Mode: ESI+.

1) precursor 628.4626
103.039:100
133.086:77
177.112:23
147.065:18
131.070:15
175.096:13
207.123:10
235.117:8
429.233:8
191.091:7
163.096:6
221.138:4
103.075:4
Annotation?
Ion C31H66NO11+, likely [M+NH4]+ of C31H62O11; structure open. Likely class: Carboxylic acids and derivatives. Observed at 8.0 min.
Peak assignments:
- 103.039 C4H7O3+
- 103.075 C5H11O2+
- 131.070 C6H11O3+
- 147.065 C6H11O4+
- 163.096 C7H15O4+
- 175.096 C8H15O4+
- 191.091 C8H15O5+
- 207.123 C9H19O5+
- 221.138 C10H21O5+
- 235.117 C10H19O6+
- 429.233 C18H37O11+
Ranked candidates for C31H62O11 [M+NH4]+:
- CCCCCCCCCCCCCOCCOCCOCCOCCOCCOCCOCCOCCOCC(=O)O 19%
- something else 81%

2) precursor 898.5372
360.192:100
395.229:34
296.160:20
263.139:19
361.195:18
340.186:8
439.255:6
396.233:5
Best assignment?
Unknown. Observed at 4.3 min.

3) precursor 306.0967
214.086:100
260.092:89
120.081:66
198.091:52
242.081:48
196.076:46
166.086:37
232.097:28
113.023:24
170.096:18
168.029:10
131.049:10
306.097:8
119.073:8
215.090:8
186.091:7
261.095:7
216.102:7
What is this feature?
Composition C15H16NO6+; not identified further. Likely class: Carboxylic acids and derivatives. Observed at 4.3 min.
Peak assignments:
- 113.023 C5H5O3+
- 120.081 C8H10N+
- 131.049 C9H7O+
- 166.086 C9H12NO2+
- 168.029 C7H6NO4+
- 170.096 C12H12N+
- 186.091 C12H12NO+
- 196.076 C13H10NO+
- 198.091 C13H12NO+
- 214.086 C13H12NO2+ (C2H4O4 lost)
- 216.102 C13H14NO2+ (C2H2O4 lost)
- 232.097 C13H14NO3+ (C2H2O3 lost)
- 242.081 C14H12NO3+ (CH2O2 + H2O lost)
- 260.092 C14H14NO4+ (CH2O2 lost)
- 306.097 precursor

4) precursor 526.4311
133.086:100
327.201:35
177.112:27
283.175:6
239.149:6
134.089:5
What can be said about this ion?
Ion C27H60NO8+, likely [M+NH4]+ of C27H56O8; structure open. Likely class: Organooxygen compounds. Observed at 8.0 min.
Peak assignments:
- 239.149 C10H23O6+
- 283.175 C12H27O7+
- 327.201 C14H31O8+
Ranked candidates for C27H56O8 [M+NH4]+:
- CCCCCCCCCCCCCOCCOCCOCCOCCOCCOCCOCCO 17%
- CCCCCCCCCCCC(C)OCCOCCOCCOCCOCCOCCOCCO (in silico) 9%
- something else 74%

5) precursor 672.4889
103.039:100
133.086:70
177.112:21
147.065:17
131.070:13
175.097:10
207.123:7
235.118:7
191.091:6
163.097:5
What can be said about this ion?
Ion C33H70NO12+, likely [M+NH4]+ of C33H66O12; structure open. Likely class: Carboxylic acids and derivatives. Observed at 8.0 min.
Peak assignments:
- 103.039 C4H7O3+
- 131.070 C6H11O3+
- 147.065 C6H11O4+
- 163.097 C7H15O4+
- 175.097 C8H15O4+
- 191.091 C8H15O5+
- 207.123 C9H19O5+
- 235.118 C10H19O6+
Ranked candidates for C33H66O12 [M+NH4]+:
- CCCCCCCCCCCCCOCCOCCOCCOCCOCCOCCOCCOCCOCCOCC(=O)O 34%
- CCCCCCCCCCCCCOC(=O)COCCOCCOCCOCCOCCOCCOCCOCCOCCO (in silico) 4%
- something else 62%

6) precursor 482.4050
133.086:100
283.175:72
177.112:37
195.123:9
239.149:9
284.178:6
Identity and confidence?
Ion C25H56NO7+, likely [M+NH4]+ of C25H52O7; structure open. Likely class: Organooxygen compounds. Observed at 8.0 min.
Peak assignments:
- 195.123 C8H19O5+
- 239.149 C10H23O6+
- 283.175 C12H27O7+
Ranked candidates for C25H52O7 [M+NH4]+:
- CCCCCCCCCCCCCOCCOCCOCCOCCOCCOCCO 24%
- CCCCCCCCCCCC(C)OCCOCCOCCOCCOCCOCCO (in silico) 8%
- something else 68%

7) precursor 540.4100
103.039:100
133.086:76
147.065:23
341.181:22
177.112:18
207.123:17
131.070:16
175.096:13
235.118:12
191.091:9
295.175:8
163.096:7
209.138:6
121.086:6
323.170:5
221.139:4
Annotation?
Ion C27H58NO9+, likely [M+NH4]+ of C27H54O9; structure open. Likely class: Carboxylic acids and derivatives. Observed at 8.0 min.
Peak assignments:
- 103.039 C4H7O3+
- 121.086 C5H13O3+
- 131.070 C6H11O3+
- 147.065 C6H11O4+
- 163.096 C7H15O4+
- 175.096 C8H15O4+
- 191.091 C8H15O5+
- 207.123 C9H19O5+
- 209.138 C9H21O5+
- 221.139 C10H21O5+
- 235.118 C10H19O6+
- 295.175 C13H27O7+
- 341.181 C14H29O9+

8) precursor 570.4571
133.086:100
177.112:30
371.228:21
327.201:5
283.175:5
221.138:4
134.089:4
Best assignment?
Ion C29H64NO9+, likely [M+NH4]+ of C29H60O9; structure open. Likely class: Organooxygen compounds. Observed at 8.0 min.
Peak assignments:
- 221.138 C10H21O5+
- 283.175 C12H27O7+
- 327.201 C14H31O8+
- 371.228 C16H35O9+
Ranked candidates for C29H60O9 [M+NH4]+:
- CCCCCCCCCCCC(C)OCCOCCOCCOCCOCCOCCOCCOCCO 27%
- CCCCCCCCCCCCCOCCOCCOCCOCCOCCOCCOCCOCCO 18%
- something else 55%

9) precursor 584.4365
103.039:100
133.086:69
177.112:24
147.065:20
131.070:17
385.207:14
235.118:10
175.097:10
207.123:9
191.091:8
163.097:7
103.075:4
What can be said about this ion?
Ion C29H62NO10+, likely [M+NH4]+ of C29H58O10; structure open. Likely class: Carboxylic acids and derivatives. Observed at 8.0 min.
Peak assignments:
- 103.039 C4H7O3+
- 103.075 C5H11O2+
- 131.070 C6H11O3+
- 147.065 C6H11O4+
- 163.097 C7H15O4+
- 175.097 C8H15O4+
- 191.091 C8H15O5+
- 207.123 C9H19O5+
- 235.118 C10H19O6+
- 385.207 C16H33O10+
Ranked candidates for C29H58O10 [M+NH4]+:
- CCCCCCCCCCCCCOCCOCCOCCOCCOCCOCCOCCOCC(=O)O 21%
- something else 79%

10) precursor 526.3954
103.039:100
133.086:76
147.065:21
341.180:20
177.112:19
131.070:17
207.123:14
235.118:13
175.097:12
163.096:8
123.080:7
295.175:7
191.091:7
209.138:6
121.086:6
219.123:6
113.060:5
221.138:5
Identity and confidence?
Ion C26H56NO9+, likely [M+NH4]+ of C26H52O9; structure open. Likely class: Carboxylic acids and derivatives. Observed at 7.8 min.
Peak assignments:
- 103.039 C4H7O3+
- 113.060 C6H9O2+
- 121.086 C5H13O3+
- 123.080 C8H11O+
- 131.070 C6H11O3+
- 147.065 C6H11O4+
- 163.096 C7H15O4+
- 175.097 C8H15O4+
- 191.091 C8H15O5+
- 207.123 C9H19O5+
- 209.138 C9H21O5+
- 219.123 C10H19O5+
- 221.138 C10H21O5+
- 235.118 C10H19O6+
- 295.175 C13H27O7+
- 341.180 C14H29O9+

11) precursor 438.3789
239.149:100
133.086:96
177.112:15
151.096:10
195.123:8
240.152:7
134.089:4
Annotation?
Ion C23H52NO6+, likely [M+NH4]+ of C23H48O6; structure open. Likely class: Organooxygen compounds. Observed at 8.1 min.
Peak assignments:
- 151.096 C6H15O4+
- 195.123 C8H19O5+
- 239.149 C10H23O6+
Ranked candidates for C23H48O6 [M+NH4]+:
- 2-[2-[2-[2-(2-tridecoxyethoxy)ethoxy]ethoxy]ethoxy]ethanol, CCCCCCCCCCCCCOCCOCCOCCOCCOCCO 13%
- CCCCCCCCCCCC(C)OCCOCCOCCOCCOCCO (in silico) 12%
- something else 75%

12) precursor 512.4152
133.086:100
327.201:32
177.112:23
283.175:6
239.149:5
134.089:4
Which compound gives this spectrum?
Ion C26H58NO8+, likely [M+NH4]+ of C26H54O8; structure open. Likely class: Organooxygen compounds. Observed at 7.8 min.
Peak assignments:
- 239.149 C10H23O6+
- 283.175 C12H27O7+
- 327.201 C14H31O8+
Ranked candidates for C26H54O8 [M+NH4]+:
- Dodecylheptaglycol, CCCCCCCCCCCCOCCOCCOCCOCCOCCOCCOCCO 38%
- CCCCCCCCCCC(C)OCCOCCOCCOCCOCCOCCOCCO (in silico) 4%
- CCCCCCCC(CCCC)OCCOCCOCCOCCOCCOCCOCCO 4%
- something else 54%

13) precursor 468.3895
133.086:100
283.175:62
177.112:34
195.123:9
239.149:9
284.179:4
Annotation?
Ion C24H54NO7+, likely [M+NH4]+ of C24H50O7; structure open. Likely class: Organooxygen compounds. Observed at 7.8 min.
Peak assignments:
- 195.123 C8H19O5+
- 239.149 C10H23O6+
- 283.175 C12H27O7+
Ranked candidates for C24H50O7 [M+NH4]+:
- Hexaethylene glycol monododecyl ether, CCCCCCCCCCCCOCCOCCOCCOCCOCCOCCO 30%
- CCCCCCCCCCC(C)OCCOCCOCCOCCOCCOCCO (in silico) 7%
- CC(C)CC(C)CC(CC(C)C)OCCOCCOCCOCCOCCOCCO 7%
- something else 56%

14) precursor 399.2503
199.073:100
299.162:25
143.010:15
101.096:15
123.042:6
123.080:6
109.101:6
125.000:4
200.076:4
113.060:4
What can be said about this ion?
Tentative: Tri(butoxyethyl)phosphate (C18H39O7P, [M+H]+), O(CCCC)CCOP(=O)(OCCOCCCC)OCCOCCCC, or a close isomer. (Organic acids and derivatives / Organic phosphoric acids and derivatives). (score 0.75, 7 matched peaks). Observed at 7.5 min.
Peak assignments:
- 125.000 C2H6O4P+
- 143.010 C2H8O5P+
- 199.073 C6H16O5P+
- 299.162 C12H28O6P+

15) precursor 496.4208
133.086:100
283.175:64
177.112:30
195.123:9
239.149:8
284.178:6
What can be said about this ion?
Ion C26H58NO7+, likely [M+NH4]+ of C26H54O7; structure open. Likely class: Organooxygen compounds. Observed at 8.3 min.
Peak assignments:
- 195.123 C8H19O5+
- 239.149 C10H23O6+
- 283.175 C12H27O7+
Ranked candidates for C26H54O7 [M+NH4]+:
- 3,6,9,12,15,18-Hexaoxadotriacontan-1-ol, CCCCCCCCCCCCCCOCCOCCOCCOCCOCCOCCO 43%
- CCCCCCCCCCCCC(C)OCCOCCOCCOCCOCCOCCO (in silico) 7%
- something else 50%

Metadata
Organism or sample type: Bacillus sp. OV752
Mass spectrometer: Q Exactive
Medium: R2A
Material: culture supernatant
Extract: methanol-water (1:1)
Method: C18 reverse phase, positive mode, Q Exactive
Strain: Bacillus sp. OV752
Title: Populus trees 153 microbial isolates
Repository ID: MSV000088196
